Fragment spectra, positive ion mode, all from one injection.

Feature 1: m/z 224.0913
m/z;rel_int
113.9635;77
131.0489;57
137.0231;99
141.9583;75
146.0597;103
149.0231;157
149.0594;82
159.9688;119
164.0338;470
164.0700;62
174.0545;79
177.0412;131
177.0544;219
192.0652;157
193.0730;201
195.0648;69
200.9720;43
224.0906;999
Composition C11H14NO4+; not identified further. Observed at 1.2 min.
Assigned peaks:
- 131.0489: C9H7O+ (C2H7NO3 lost)
- 137.0231: C7H5O3+ (C4H9NO lost)
- 146.0597: C9H8NO+ (C2H6O3 lost)
- 149.0231: C8H5O3+ (C3H9NO lost)
- 149.0594: C9H9O2+ (C2H5NO2 lost)
- 164.0338: C8H6NO3+ (C3H8O lost)
- 164.0700: C9H10NO2+ (C2H4O2 lost)
- 174.0545: C10H8NO2+ (CH6O2 lost)
- 177.0412: C9H7NO3+•
- 177.0544: C10H9O3+ (CH5NO lost)
- 192.0652: C10H10NO3+ (CH4O lost)
- 193.0730: C10H11NO3+•
- 195.0648: C10H11O4+ (CH3N lost)
- 224.0906: C11H14NO4+ precursor

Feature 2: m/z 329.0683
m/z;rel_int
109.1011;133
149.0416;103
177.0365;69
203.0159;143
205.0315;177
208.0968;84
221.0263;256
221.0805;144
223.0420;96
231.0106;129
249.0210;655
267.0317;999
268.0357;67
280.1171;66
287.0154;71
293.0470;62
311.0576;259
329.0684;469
Formula only (level 4): ion C14H17O7S+; adduct uncertain. Observed at 1.2 min.
Assigned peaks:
- 109.1011: C8H13+
- 149.0416: C9H9S+
- 177.0365: C10H9OS+
- 203.0159: C11H7O2S+
- 205.0315: C11H9O2S+
- 221.0263: C11H9O3S+
- 221.0805: C12H13O4+
- 223.0420: C11H11O3S+
- 231.0106: C12H7O3S+ (C2H10O4 lost)
- 249.0210: C12H9O4S+ (C2H8O3 lost)
- 267.0317: C12H11O5S+ (C2H6O2 lost)
- 293.0470: C14H13O5S+ (2 H2O lost)
- 311.0576: C14H15O6S+ (H2O lost)
- 329.0684: C14H17O7S+ precursor

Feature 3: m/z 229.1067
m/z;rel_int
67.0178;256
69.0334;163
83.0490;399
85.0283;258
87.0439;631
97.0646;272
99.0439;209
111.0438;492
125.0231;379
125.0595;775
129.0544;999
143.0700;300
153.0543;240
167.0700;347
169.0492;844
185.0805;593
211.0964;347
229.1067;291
Composition C11H17O5+; not identified further. Observed at 1.3 min.
Assigned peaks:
- 67.0178: C4H3O+
- 69.0334: C4H5O+
- 83.0490: C5H7O+
- 85.0283: C4H5O2+
- 87.0439: C4H7O2+
- 97.0646: C6H9O+
- 99.0439: C5H7O2+
- 111.0438: C6H7O2+
- 125.0231: C6H5O3+
- 125.0595: C7H9O2+
- 129.0544: C6H9O3+
- 143.0700: C7H11O3+ (C4H6O2 lost)
- 153.0543: C8H9O3+ (C3H8O2 lost)
- 167.0700: C9H11O3+ (C2H6O2 lost)
- 169.0492: C8H9O4+ (C3H8O lost)
- 185.0805: C9H13O4+ (C2H4O lost)
- 211.0964: C11H15O4+ (H2O lost)
- 229.1067: C11H17O5+ precursor

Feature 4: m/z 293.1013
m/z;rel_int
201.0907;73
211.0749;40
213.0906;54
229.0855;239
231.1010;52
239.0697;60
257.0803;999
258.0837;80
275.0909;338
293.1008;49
Neutral formula C15H16O6 ([M+H]+); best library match Altenuene, SMILES COc1cc(O)c2c(c1)C1=CC(O)C(O)CC1(C)OC2=O. Belongs to Organoheterocyclic compounds > Benzopyrans. Observed at 1.3 min.
Assigned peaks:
- 201.0907: C13H13O2+ (C2H4O4 lost)
- 211.0749: C14H11O2+ (CH6O4 lost)
- 213.0906: C14H13O2+ (CH4O4 lost)
- 229.0855: C14H13O3+ (CH2O2 + H2O lost)
- 231.1010: C14H15O3+ (CH2O3 lost)
- 239.0697: C15H11O3+ (3 H2O lost)
- 257.0803: C15H13O4+ (2 H2O lost)
- 275.0909: C15H15O5+ (H2O lost)
- 293.1008: C15H17O6+ precursor

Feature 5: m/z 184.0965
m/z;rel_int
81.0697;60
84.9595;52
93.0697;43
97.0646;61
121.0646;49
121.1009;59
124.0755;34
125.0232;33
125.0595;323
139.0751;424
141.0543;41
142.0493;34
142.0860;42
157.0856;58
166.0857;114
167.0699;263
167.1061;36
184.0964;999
Ion C9H14NO3+, likely [M+H]+ of C9H13NO3; structure open. Observed at 1.3 min.
Assigned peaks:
- 81.0697: C6H9+
- 93.0697: C7H9+ (C2H5NO3 lost)
- 97.0646: C6H9O+ (C3H5NO2 lost)
- 121.0646: C8H9O+ (CH5NO2 lost)
- 124.0755: C7H10NO+ (C2H4O2 lost)
- 125.0232: C6H5O3+ (C3H9N lost)
- 125.0595: C7H9O2+ (C2H5NO lost)
- 139.0751: C8H11O2+ (CH3NO lost)
- 141.0543: C7H9O3+ (C2H5N lost)
- 142.0493: C6H8NO3+ (C3H6 lost)
- 142.0860: C7H12NO2+ (C2H2O lost)
- 157.0856: C8H13O3+ (HCN lost)
- 166.0857: C9H12NO2+ (H2O lost)
- 167.0699: C9H11O3+ (NH3 lost)
- 184.0964: C9H14NO3+ precursor
Candidates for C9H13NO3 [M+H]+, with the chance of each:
- 3-Aipta, CC(=O)C1=C(O)C(C(C)C)NC1=O, p=20%
- none of these, p=80%

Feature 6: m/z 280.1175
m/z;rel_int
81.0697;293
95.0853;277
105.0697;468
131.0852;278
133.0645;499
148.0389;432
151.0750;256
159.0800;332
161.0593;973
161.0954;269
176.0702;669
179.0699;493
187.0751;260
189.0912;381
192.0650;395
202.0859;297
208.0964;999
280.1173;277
Composition C14H18NO5+; not identified further. Observed at 1.4 min.
Assigned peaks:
- 81.0697: C6H9+
- 95.0853: C7H11+
- 105.0697: C8H9+
- 131.0852: C10H11+
- 133.0645: C9H9O+
- 148.0389: C8H6NO2+
- 151.0750: C9H11O2+
- 159.0800: C11H11O+
- 161.0593: C10H9O2+
- 161.0954: C11H13O+
- 176.0702: C10H10NO2+
- 179.0699: C10H11O3+
- 187.0751: C12H11O2+ (C2H7NO3 lost)
- 189.0912: C12H13O2+ (C2H5NO3 lost)
- 192.0650: C10H10NO3+ (C4H8O2 lost)
- 202.0859: C12H12NO2+ (C2H6O3 lost)
- 208.0964: C11H14NO3+ (C3H4O2 lost)
- 280.1173: C14H18NO5+ precursor

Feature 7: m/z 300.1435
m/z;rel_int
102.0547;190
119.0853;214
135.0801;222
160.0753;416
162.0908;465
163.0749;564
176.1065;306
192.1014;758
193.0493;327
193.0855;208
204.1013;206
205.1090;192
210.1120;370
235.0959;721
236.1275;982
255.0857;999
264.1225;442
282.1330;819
Ion C14H22NO6+, likely [M+H]+ of C14H21NO6; structure open. Observed at 1.4 min.
Assigned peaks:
- 102.0547: C4H8NO2+
- 119.0853: C9H11+
- 135.0801: C9H11O+
- 160.0753: C10H10NO+
- 162.0908: C10H12NO+
- 163.0749: C10H11O2+
- 176.1065: C11H14NO+
- 192.1014: C11H14NO2+
- 193.0855: C11H13O3+
- 204.1013: C12H14NO2+ (C2H8O4 lost)
- 205.1090: C12H15NO2+•
- 210.1120: C11H16NO3+ (C3H6O3 lost)
- 235.0959: C13H15O4+ (CH7NO2 lost)
- 236.1275: C13H18NO3+ (CH2O2 + H2O lost)
- 255.0857: C12H15O6+ (C2H7N lost)
- 264.1225: C14H18NO4+ (2 H2O lost)
- 282.1330: C14H20NO5+ (H2O lost)

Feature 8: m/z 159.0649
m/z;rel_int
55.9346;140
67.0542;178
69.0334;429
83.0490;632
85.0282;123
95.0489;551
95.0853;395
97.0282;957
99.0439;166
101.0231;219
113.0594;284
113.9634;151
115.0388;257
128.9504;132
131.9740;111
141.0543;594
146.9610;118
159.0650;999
Composition C7H11O4+; not identified further. Observed at 1.4 min.
Assigned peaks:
- 67.0542: C5H7+ (C2H4O4 lost)
- 69.0334: C4H5O+ (C3H6O3 lost)
- 83.0490: C5H7O+ (C2H4O3 lost)
- 85.0282: C4H5O2+ (C3H6O2 lost)
- 95.0489: C6H7O+ (CH2O2 + H2O lost)
- 97.0282: C5H5O2+ (C2H6O2 lost)
- 99.0439: C5H7O2+ (C2H4O2 lost)
- 101.0231: C4H5O3+ (C3H6O lost)
- 113.0594: C6H9O2+ (CH2O2 lost)
- 115.0388: C5H7O3+ (C2H4O lost)
- 141.0543: C7H9O3+ (H2O lost)
- 159.0650: C7H11O4+ precursor

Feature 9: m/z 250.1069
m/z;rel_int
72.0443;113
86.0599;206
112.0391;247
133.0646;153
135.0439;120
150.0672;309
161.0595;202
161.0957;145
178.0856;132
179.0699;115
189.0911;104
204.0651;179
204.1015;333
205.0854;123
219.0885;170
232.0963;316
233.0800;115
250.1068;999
Composition C13H16NO4+; not identified further. Observed at 1.5 min.
Assigned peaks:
- 72.0443: C3H6NO+
- 86.0599: C4H8NO+
- 112.0391: C5H6NO2+
- 133.0646: C9H9O+
- 135.0439: C8H7O2+
- 150.0672: C9H10O2+•
- 161.0595: C10H9O2+ (C3H7NO2 lost)
- 161.0957: C11H13O+ (C2H3NO3 lost)
- 178.0856: C10H12NO2+ (C3H4O2 lost)
- 179.0699: C10H11O3+ (C3H5NO lost)
- 189.0911: C12H13O2+ (CH3NO2 lost)
- 204.0651: C11H10NO3+ (C2H6O lost)
- 204.1015: C12H14NO2+ (CH2O2 lost)
- 205.0854: C12H13O3+ (CH3NO lost)
- 219.0885: C12H13NO3+•
- 232.0963: C13H14NO3+ (H2O lost)
- 233.0800: C13H13O4+ (NH3 lost)
- 250.1068: C13H16NO4+ precursor

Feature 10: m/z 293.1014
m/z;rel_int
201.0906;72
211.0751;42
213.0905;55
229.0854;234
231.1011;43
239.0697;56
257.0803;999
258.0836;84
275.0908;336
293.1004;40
Putatively Altenuene (C15H16O6, [M+H]+): COc1cc(O)c2c(c1)C1=CC(O)C(O)CC1(C)OC2=O. Observed at 1.5 min.
Assigned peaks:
- 201.0906: C13H13O2+ (C2H4O4 lost)
- 211.0751: C14H11O2+ (CH6O4 lost)
- 213.0905: C14H13O2+ (CH4O4 lost)
- 229.0854: C14H13O3+ (CH2O2 + H2O lost)
- 231.1011: C14H15O3+ (CH2O3 lost)
- 239.0697: C15H11O3+ (3 H2O lost)
- 257.0803: C15H13O4+ (2 H2O lost)
- 275.0908: C15H15O5+ (H2O lost)
- 293.1004: C15H17O6+ precursor

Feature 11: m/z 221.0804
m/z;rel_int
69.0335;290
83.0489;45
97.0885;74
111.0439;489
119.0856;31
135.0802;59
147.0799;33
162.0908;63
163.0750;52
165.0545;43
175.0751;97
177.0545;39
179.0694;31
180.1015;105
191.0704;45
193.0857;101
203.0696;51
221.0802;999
Composition C12H13O4+; not identified further. Observed at 1.5 min.
Assigned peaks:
- 69.0335: C4H5O+
- 83.0489: C5H7O+
- 111.0439: C6H7O2+
- 119.0856: C9H11+
- 135.0802: C9H11O+ (C3H2O3 lost)
- 147.0799: C10H11O+ (C2H2O3 lost)
- 163.0750: C10H11O2+ (C2H2O2 lost)
- 165.0545: C9H9O3+ (C3H4O lost)
- 175.0751: C11H11O2+ (CH2O2 lost)
- 177.0545: C10H9O3+ (C2H4O lost)
- 179.0694: C10H11O3+ (C2H2O lost)
- 191.0704: C11H11O3+ (CH2O lost)
- 193.0857: C11H13O3+ (CO lost)
- 203.0696: C12H11O3+ (H2O lost)
- 221.0802: C12H13O4+ precursor

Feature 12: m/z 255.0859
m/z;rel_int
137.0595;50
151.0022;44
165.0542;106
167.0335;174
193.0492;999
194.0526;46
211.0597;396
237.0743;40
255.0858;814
Composition C12H15O6+; not identified further. Observed at 1.5 min.
Assigned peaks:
- 137.0595: C8H9O2+
- 165.0542: C9H9O3+ (C3H6O3 lost)
- 167.0335: C8H7O4+ (C4H8O2 lost)
- 193.0492: C10H9O4+ (C2H6O2 lost)
- 211.0597: C10H11O5+ (C2H4O lost)
- 237.0743: C12H13O5+ (H2O lost)
- 255.0858: C12H15O6+ precursor

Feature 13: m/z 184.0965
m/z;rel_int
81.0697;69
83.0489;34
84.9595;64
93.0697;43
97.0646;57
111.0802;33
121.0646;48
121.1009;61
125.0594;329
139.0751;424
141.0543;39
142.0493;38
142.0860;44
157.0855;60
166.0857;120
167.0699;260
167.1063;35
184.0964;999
Ion C9H14NO3+, likely [M+H]+ of C9H13NO3; structure open. Observed at 1.5 min.
Assigned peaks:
- 81.0697: C6H9+
- 83.0489: C5H7O+
- 93.0697: C7H9+ (C2H5NO3 lost)
- 97.0646: C6H9O+ (C3H5NO2 lost)
- 111.0802: C7H11O+ (C2H3NO2 lost)
- 121.0646: C8H9O+ (CH5NO2 lost)
- 125.0594: C7H9O2+ (C2H5NO lost)
- 139.0751: C8H11O2+ (CH3NO lost)
- 141.0543: C7H9O3+ (C2H5N lost)
- 142.0493: C6H8NO3+ (C3H6 lost)
- 142.0860: C7H12NO2+ (C2H2O lost)
- 157.0855: C8H13O3+ (HCN lost)
- 166.0857: C9H12NO2+ (H2O lost)
- 167.0699: C9H11O3+ (NH3 lost)
- 184.0964: C9H14NO3+ precursor
Candidates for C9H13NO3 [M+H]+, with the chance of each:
- 3-Aipta, CC(=O)C1=C(O)C(C(C)C)NC1=O, p=20%
- none of these, p=80%

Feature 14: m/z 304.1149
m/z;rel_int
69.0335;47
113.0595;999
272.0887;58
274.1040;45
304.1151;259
Ion C14H19NNaO5+, likely [M+Na]+ of C14H19NO5; structure open. Observed at 1.5 min.
Assigned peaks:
- 69.0335: C4H5O+
- 113.0595: C6H9O2+
- 272.0887: C13H15NNaO4+ (CH4O lost)
- 274.1040: C13H17NNaO4+ (CH2O lost)
- 304.1151: C14H19NNaO5+ precursor

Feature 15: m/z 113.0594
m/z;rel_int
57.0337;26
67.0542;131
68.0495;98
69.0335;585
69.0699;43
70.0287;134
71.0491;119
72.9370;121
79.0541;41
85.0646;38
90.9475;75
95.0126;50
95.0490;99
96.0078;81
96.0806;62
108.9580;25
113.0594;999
Composition C6H9O2+; not identified further. Observed at 1.5 min.
Assigned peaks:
- 57.0337: C3H5O+ (C3H4O lost)
- 67.0542: C5H7+ (CH2O2 lost)
- 69.0335: C4H5O+ (C2H4O lost)
- 69.0699: C5H9+ (CO2 lost)
- 71.0491: C4H7O+ (C2H2O lost)
- 85.0646: C5H9O+ (CO lost)
- 95.0490: C6H7O+ (H2O lost)
- 113.0594: C6H9O2+ precursor
Candidates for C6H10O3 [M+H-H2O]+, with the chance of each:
- (Hydroxyethyl)methacrylate, C=C(C)C(=O)OCCO, p=14%
- none of these, p=86%

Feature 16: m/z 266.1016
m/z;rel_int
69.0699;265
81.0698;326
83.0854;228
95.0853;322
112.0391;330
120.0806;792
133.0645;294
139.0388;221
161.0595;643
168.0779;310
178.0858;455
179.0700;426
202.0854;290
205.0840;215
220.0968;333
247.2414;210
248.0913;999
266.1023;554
Composition C13H16NO5+; not identified further. Observed at 1.5 min.
Assigned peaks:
- 69.0699: C5H9+
- 81.0698: C6H9+
- 83.0854: C6H11+
- 95.0853: C7H11+
- 112.0391: C5H6NO2+
- 120.0806: C8H10N+
- 133.0645: C9H9O+
- 139.0388: C7H7O3+
- 161.0595: C10H9O2+
- 168.0779: C9H12O3+•
- 178.0858: C10H12NO2+ (C3H4O3 lost)
- 179.0700: C10H11O3+ (C3H5NO2 lost)
- 202.0854: C12H12NO2+ (CH2O2 + H2O lost)
- 220.0968: C12H14NO3+ (CH2O2 lost)
- 248.0913: C13H14NO4+ (H2O lost)
- 266.1023: C13H16NO5+ precursor

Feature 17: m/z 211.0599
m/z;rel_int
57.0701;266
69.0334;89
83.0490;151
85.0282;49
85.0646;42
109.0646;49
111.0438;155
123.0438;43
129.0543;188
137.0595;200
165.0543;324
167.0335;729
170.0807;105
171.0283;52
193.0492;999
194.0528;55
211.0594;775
Composition C10H11O5+; not identified further. Observed at 1.5 min.
Assigned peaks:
- 69.0334: C4H5O+
- 83.0490: C5H7O+
- 85.0282: C4H5O2+
- 109.0646: C7H9O+
- 111.0438: C6H7O2+
- 123.0438: C7H7O2+ (C3H4O3 lost)
- 129.0543: C6H9O3+ (C4H2O2 lost)
- 137.0595: C8H9O2+ (C2H2O3 lost)
- 165.0543: C9H9O3+ (CH2O2 lost)
- 167.0335: C8H7O4+ (C2H4O lost)
- 171.0283: C7H7O5+ (C3H4 lost)
- 193.0492: C10H9O4+ (H2O lost)
- 211.0594: C10H11O5+ precursor

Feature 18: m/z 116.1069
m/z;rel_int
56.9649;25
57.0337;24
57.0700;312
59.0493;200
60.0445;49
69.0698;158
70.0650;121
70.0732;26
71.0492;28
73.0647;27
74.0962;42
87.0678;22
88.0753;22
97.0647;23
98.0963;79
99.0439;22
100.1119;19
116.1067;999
Composition C6H14NO+; not identified further. Observed at 1.6 min.
Assigned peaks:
- 57.0337: C3H5O+ (C3H9N lost)
- 57.0700: C4H9+ (C2H5NO lost)
- 59.0493: C3H7O+ (C3H7N lost)
- 60.0445: C2H6NO+ (C4H8 lost)
- 69.0698: C5H9+ (CH5NO lost)
- 70.0650: C4H8N+ (C2H6O lost)
- 71.0492: C4H7O+ (C2H7N lost)
- 73.0647: C4H9O+ (C2H5N lost)
- 74.0962: C4H12N+ (C2H2O lost)
- 88.0753: C4H10NO+ (C2H4 lost)
- 98.0963: C6H12N+ (H2O lost)
- 116.1067: C6H14NO+ precursor

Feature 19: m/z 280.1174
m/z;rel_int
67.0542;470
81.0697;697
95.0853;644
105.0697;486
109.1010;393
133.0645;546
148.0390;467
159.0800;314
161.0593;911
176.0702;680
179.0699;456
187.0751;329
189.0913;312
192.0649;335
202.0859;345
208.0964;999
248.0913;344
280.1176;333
Composition C14H18NO5+; not identified further. Observed at 1.6 min.
Assigned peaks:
- 67.0542: C5H7+
- 81.0697: C6H9+
- 95.0853: C7H11+
- 105.0697: C8H9+
- 109.1010: C8H13+
- 133.0645: C9H9O+
- 148.0390: C8H6NO2+
- 159.0800: C11H11O+
- 161.0593: C10H9O2+
- 176.0702: C10H10NO2+
- 179.0699: C10H11O3+
- 187.0751: C12H11O2+ (C2H7NO3 lost)
- 189.0913: C12H13O2+ (C2H5NO3 lost)
- 192.0649: C10H10NO3+ (C4H8O2 lost)
- 202.0859: C12H12NO2+ (C2H6O3 lost)
- 208.0964: C11H14NO3+ (C3H4O2 lost)
- 248.0913: C13H14NO4+ (CH4O lost)
- 280.1176: C14H18NO5+ precursor

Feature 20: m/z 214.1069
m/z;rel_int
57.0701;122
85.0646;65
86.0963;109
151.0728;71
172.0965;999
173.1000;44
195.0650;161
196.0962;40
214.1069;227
Composition C10H16NO4+; not identified further. Observed at 1.6 min.
Assigned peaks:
- 57.0701: C4H9+
- 85.0646: C5H9O+
- 86.0963: C5H12N+
- 172.0965: C8H14NO3+ (C2H2O lost)
- 196.0962: C10H14NO3+ (H2O lost)
- 214.1069: C10H16NO4+ precursor

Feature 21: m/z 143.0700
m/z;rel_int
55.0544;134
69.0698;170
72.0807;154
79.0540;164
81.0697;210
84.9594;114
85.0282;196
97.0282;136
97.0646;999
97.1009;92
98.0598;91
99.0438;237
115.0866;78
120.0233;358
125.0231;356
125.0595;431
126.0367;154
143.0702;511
Composition C7H11O3+; not identified further. Observed at 1.6 min.
Assigned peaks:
- 55.0544: C4H7+ (C3H4O3 lost)
- 69.0698: C5H9+ (C2H2O3 lost)
- 79.0540: C6H7+ (CH2O2 + H2O lost)
- 81.0697: C6H9+ (CH2O3 lost)
- 85.0282: C4H5O2+ (C3H6O lost)
- 97.0282: C5H5O2+ (C2H6O lost)
- 97.0646: C6H9O+ (CH2O2 lost)
- 99.0438: C5H7O2+ (C2H4O lost)
- 125.0595: C7H9O2+ (H2O lost)
- 143.0702: C7H11O3+ precursor

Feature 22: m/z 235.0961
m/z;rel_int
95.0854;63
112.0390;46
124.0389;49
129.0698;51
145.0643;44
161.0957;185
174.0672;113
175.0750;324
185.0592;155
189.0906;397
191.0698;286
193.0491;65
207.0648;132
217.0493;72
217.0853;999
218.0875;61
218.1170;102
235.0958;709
Composition C13H15O4+; not identified further. Observed at 1.6 min.
Assigned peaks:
- 95.0854: C7H11+
- 129.0698: C10H9+
- 145.0643: C10H9O+ (C3H6O3 lost)
- 161.0957: C11H13O+ (C2H2O3 lost)
- 174.0672: C11H10O2+•
- 175.0750: C11H11O2+ (C2H4O2 lost)
- 185.0592: C12H9O2+ (CH6O2 lost)
- 189.0906: C12H13O2+ (CH2O2 lost)
- 191.0698: C11H11O3+ (C2H4O lost)
- 193.0491: C10H9O4+ (C3H6 lost)
- 207.0648: C11H11O4+ (C2H4 lost)
- 217.0853: C13H13O3+ (H2O lost)
- 235.0958: C13H15O4+ precursor

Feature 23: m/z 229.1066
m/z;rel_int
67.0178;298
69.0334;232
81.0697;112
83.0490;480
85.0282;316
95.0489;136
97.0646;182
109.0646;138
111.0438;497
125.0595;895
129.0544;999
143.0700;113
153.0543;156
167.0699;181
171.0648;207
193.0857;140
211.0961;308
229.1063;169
Composition C11H17O5+; not identified further. Observed at 1.6 min.
Assigned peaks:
- 67.0178: C4H3O+
- 69.0334: C4H5O+
- 81.0697: C6H9+
- 83.0490: C5H7O+
- 85.0282: C4H5O2+
- 95.0489: C6H7O+
- 97.0646: C6H9O+
- 109.0646: C7H9O+
- 111.0438: C6H7O2+
- 125.0595: C7H9O2+
- 129.0544: C6H9O3+
- 143.0700: C7H11O3+ (C4H6O2 lost)
- 153.0543: C8H9O3+ (C3H8O2 lost)
- 167.0699: C9H11O3+ (C2H6O2 lost)
- 171.0648: C8H11O4+ (C3H6O lost)
- 193.0857: C11H13O3+ (2 H2O lost)
- 211.0961: C11H15O4+ (H2O lost)
- 229.1063: C11H17O5+ precursor

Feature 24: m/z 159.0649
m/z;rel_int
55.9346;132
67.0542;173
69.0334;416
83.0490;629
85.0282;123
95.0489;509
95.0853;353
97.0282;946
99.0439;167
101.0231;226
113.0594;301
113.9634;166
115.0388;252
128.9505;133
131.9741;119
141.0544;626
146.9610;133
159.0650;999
Composition C7H11O4+; not identified further. Observed at 1.6 min.
Assigned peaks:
- 67.0542: C5H7+ (C2H4O4 lost)
- 69.0334: C4H5O+ (C3H6O3 lost)
- 83.0490: C5H7O+ (C2H4O3 lost)
- 85.0282: C4H5O2+ (C3H6O2 lost)
- 95.0489: C6H7O+ (CH2O2 + H2O lost)
- 97.0282: C5H5O2+ (C2H6O2 lost)
- 99.0439: C5H7O2+ (C2H4O2 lost)
- 101.0231: C4H5O3+ (C3H6O lost)
- 113.0594: C6H9O2+ (CH2O2 lost)
- 115.0388: C5H7O3+ (C2H4O lost)
- 141.0544: C7H9O3+ (H2O lost)
- 159.0650: C7H11O4+ precursor

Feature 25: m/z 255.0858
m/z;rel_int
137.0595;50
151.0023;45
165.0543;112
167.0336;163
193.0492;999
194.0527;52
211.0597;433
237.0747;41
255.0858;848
Composition C12H15O6+; not identified further. Observed at 1.7 min.
Assigned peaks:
- 137.0595: C8H9O2+
- 165.0543: C9H9O3+ (C3H6O3 lost)
- 167.0336: C8H7O4+ (C4H8O2 lost)
- 193.0492: C10H9O4+ (C2H6O2 lost)
- 211.0597: C10H11O5+ (C2H4O lost)
- 237.0747: C12H13O5+ (H2O lost)
- 255.0858: C12H15O6+ precursor

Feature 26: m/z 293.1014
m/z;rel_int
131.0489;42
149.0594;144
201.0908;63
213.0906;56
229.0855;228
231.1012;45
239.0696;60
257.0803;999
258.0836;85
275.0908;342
Level 3: C15H16O6 | [M+H]+ | Altenuene or isomer | COc1cc(O)c2c(c1)C1=CC(O)C(O)CC1(C)OC2=O. Belongs to Organoheterocyclic compounds > Benzopyrans. Observed at 1.7 min.
Assigned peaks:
- 201.0908: C13H13O2+ (C2H4O4 lost)
- 213.0906: C14H13O2+ (CH4O4 lost)
- 229.0855: C14H13O3+ (CH2O2 + H2O lost)
- 231.1012: C14H15O3+ (CH2O3 lost)
- 239.0696: C15H11O3+ (3 H2O lost)
- 257.0803: C15H13O4+ (2 H2O lost)
- 275.0908: C15H15O5+ (H2O lost)

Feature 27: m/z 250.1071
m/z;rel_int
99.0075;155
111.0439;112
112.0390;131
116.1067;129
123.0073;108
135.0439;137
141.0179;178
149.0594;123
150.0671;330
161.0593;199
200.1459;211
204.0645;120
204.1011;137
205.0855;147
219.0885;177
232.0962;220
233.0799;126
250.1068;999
Composition C13H16NO4+; not identified further. Observed at 1.7 min.
Assigned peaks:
- 99.0075: C4H3O3+
- 111.0439: C6H7O2+
- 112.0390: C5H6NO2+
- 135.0439: C8H7O2+
- 141.0179: C6H5O4+
- 149.0594: C9H9O2+
- 150.0671: C9H10O2+•
- 161.0593: C10H9O2+ (C3H7NO2 lost)
- 204.0645: C11H10NO3+ (C2H6O lost)
- 204.1011: C12H14NO2+ (CH2O2 lost)
- 205.0855: C12H13O3+ (CH3NO lost)
- 219.0885: C12H13NO3+•
- 232.0962: C13H14NO3+ (H2O lost)
- 233.0799: C13H13O4+ (NH3 lost)
- 250.1068: C13H16NO4+ precursor

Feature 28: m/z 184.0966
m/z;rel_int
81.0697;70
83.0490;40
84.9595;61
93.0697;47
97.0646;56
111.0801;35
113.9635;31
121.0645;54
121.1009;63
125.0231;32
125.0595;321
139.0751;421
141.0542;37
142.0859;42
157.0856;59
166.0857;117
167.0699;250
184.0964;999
Ion C9H14NO3+, likely [M+H]+ of C9H13NO3; structure open. Observed at 1.7 min.
Assigned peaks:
- 81.0697: C6H9+
- 83.0490: C5H7O+
- 93.0697: C7H9+ (C2H5NO3 lost)
- 97.0646: C6H9O+ (C3H5NO2 lost)
- 111.0801: C7H11O+ (C2H3NO2 lost)
- 121.0645: C8H9O+ (CH5NO2 lost)
- 125.0231: C6H5O3+ (C3H9N lost)
- 125.0595: C7H9O2+ (C2H5NO lost)
- 139.0751: C8H11O2+ (CH3NO lost)
- 141.0542: C7H9O3+ (C2H5N lost)
- 142.0859: C7H12NO2+ (C2H2O lost)
- 157.0856: C8H13O3+ (HCN lost)
- 166.0857: C9H12NO2+ (H2O lost)
- 167.0699: C9H11O3+ (NH3 lost)
- 184.0964: C9H14NO3+ precursor
Candidates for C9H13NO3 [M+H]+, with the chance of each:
- 3-Aipta, CC(=O)C1=C(O)C(C(C)C)NC1=O, p=20%
- none of these, p=80%

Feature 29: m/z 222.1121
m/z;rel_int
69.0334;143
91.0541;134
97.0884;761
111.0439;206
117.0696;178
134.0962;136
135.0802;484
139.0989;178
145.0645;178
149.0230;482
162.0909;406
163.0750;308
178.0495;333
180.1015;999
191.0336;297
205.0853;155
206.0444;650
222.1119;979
Composition C12H16NO3+; not identified further. Observed at 1.7 min.
Assigned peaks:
- 69.0334: C4H5O+
- 91.0541: C7H7+
- 111.0439: C6H7O2+
- 117.0696: C9H9+
- 134.0962: C9H12N+ (C3H4O3 lost)
- 135.0802: C9H11O+ (C3H5NO2 lost)
- 145.0645: C10H9O+ (C2H7NO2 lost)
- 149.0230: C8H5O3+ (C4H11N lost)
- 162.0909: C10H12NO+ (C2H4O2 lost)
- 163.0750: C10H11O2+ (C2H5NO lost)
- 178.0495: C9H8NO3+ (C3H8 lost)
- 180.1015: C10H14NO2+ (C2H2O lost)
- 205.0853: C12H13O3+ (NH3 lost)
- 222.1119: C12H16NO3+ precursor

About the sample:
Organism or sample type: Alternaria
MS platform: Q Exactive
Run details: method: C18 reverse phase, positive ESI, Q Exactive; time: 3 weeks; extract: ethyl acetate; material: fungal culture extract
Title: Chemical and Genetic Fungal Diversity
